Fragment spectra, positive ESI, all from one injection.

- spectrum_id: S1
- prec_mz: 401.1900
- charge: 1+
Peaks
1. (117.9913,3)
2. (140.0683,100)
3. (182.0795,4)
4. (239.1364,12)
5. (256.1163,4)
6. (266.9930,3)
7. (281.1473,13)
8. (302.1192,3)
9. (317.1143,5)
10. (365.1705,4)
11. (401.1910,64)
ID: Ion C16H30N2NaO8+, likely [M+Na]+ of C16H30N2O8; structure open. Likely class: Carboxylic acids and derivatives. Another ion of the same compound would help confirm this. Eluted at 122 s.
Peak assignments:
  401.1910 C16H30N2NaO8+ precursor
  281.1473 C12H22N2NaO4+
  256.1163 C10H19NNaO5+
  239.1364 C10H20N2NaO3+
  182.0795 C7H13NNaO3+
  140.0683 C5H11NNaO2+

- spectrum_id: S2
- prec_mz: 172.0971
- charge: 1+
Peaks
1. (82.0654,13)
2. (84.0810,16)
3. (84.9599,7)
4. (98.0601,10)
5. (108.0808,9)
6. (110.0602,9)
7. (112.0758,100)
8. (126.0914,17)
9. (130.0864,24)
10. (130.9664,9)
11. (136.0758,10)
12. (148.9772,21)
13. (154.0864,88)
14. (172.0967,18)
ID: Composition C8H14NO3+; not identified further. Eluted at 123 s.
Peak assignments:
  172.0967 C8H14NO3+ precursor
  154.0864 C8H12NO2+ (loss of H2O)
  136.0758 C8H10NO+ (loss of 2 H2O)
  130.0864 C6H12NO2+ (loss of C2H2O)
  126.0914 C7H12NO+ (loss of CH2O2)
  112.0758 C6H10NO+ (loss of C2H4O2)
  110.0602 C6H8NO+ (loss of C2H6O2)
  108.0808 C7H10N+ (loss of CH2O2 + H2O)
  98.0601 C5H8NO+ (loss of C3H6O2)
  84.0810 C5H10N+ (loss of C3H4O3)
  82.0654 C5H8N+ (loss of C3H6O3)

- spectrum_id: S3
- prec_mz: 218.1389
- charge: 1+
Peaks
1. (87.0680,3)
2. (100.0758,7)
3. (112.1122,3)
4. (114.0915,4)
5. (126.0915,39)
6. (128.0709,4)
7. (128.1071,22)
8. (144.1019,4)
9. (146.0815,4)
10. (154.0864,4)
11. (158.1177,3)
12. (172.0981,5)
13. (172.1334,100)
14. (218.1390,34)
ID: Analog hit: Bicine | O=C(O)CN(CCO)CCO | [M+H]+ | delta +54.0470 | +C4H6. So [M+H]+ of C10H19NO4. Treat the relationship as a lead only. Eluted at 124 s.
Peak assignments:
  218.1390 C10H20NO4+ precursor
  172.1334 C9H18NO2+ (loss of CH2O2)
  146.0815 C6H12NO3+ (loss of C4H8O)
  128.1071 C7H14NO+ (loss of C3H6O3)
  128.0709 C6H10NO2+ (loss of C4H10O2)
  100.0758 C5H10NO+

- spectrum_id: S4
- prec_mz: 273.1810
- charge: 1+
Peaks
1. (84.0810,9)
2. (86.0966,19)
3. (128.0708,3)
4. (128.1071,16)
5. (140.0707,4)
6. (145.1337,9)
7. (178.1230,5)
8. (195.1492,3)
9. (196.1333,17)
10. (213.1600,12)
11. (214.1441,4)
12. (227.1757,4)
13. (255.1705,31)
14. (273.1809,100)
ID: Ion C13H25N2O4+, likely [M+H]+ of C13H24N2O4; structure open. Eluted at 126 s.
Possible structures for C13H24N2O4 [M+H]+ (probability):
  CC(=O)NCCCCCNC(=O)CCCCC(=O)O (in silico): 0.19
  something else: 0.81
Peak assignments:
  273.1809 C13H25N2O4+ precursor
  255.1705 C13H23N2O3+ (loss of H2O)
  227.1757 C12H23N2O2+ (loss of CH2O2)
  214.1441 C11H20NO3+ (loss of C2H5NO)
  213.1600 C11H21N2O2+ (loss of C2H4O2)
  196.1333 C11H18NO2+ (loss of C2H7NO2)
  195.1492 C11H19N2O+ (loss of C2H6O3)
  178.1230 C11H16NO+ (loss of C2H9NO3)
  145.1337 C7H17N2O+
  140.0707 C7H10NO2+
  128.1071 C7H14NO+
  128.0708 C6H10NO2+
  86.0966 C5H12N+
  84.0810 C5H10N+

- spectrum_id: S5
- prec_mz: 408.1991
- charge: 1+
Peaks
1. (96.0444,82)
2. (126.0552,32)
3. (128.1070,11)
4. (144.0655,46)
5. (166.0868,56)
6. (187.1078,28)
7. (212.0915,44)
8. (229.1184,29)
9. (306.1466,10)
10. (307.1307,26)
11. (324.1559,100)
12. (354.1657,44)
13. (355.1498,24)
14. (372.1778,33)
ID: Ion C16H30N3O9+, likely [M+H]+ of C16H29N3O9; structure open. Eluted at 127 s.
Peak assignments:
  372.1778 C16H26N3O7+ (loss of 2 H2O)
  355.1498 C16H23N2O7+ (loss of 2 H2O + NH3)
  354.1657 C16H24N3O6+ (loss of 3 H2O)
  324.1559 C15H22N3O5+ (loss of CH8O4)
  307.1307 C15H19N2O5+
  306.1466 C15H20N3O4+
  229.1184 C10H17N2O4+
  212.0915 C10H14NO4+
  187.1078 C8H15N2O3+
  166.0868 C9H12NO2+
  144.0655 C6H10NO3+
  128.1070 C7H14NO+
  126.0552 C6H8NO2+
  96.0444 C5H6NO+

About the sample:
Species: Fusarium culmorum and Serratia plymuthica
Instrument: Q-Exactive
Preparation in this study: Extracts from PDA agar plates; untargeted LC-MS/MS on a Q-Exactive.
Sample: treatment: co-culture interaction zone; medium: PDA agar
Dataset: Fusarium - Serratia Interaction
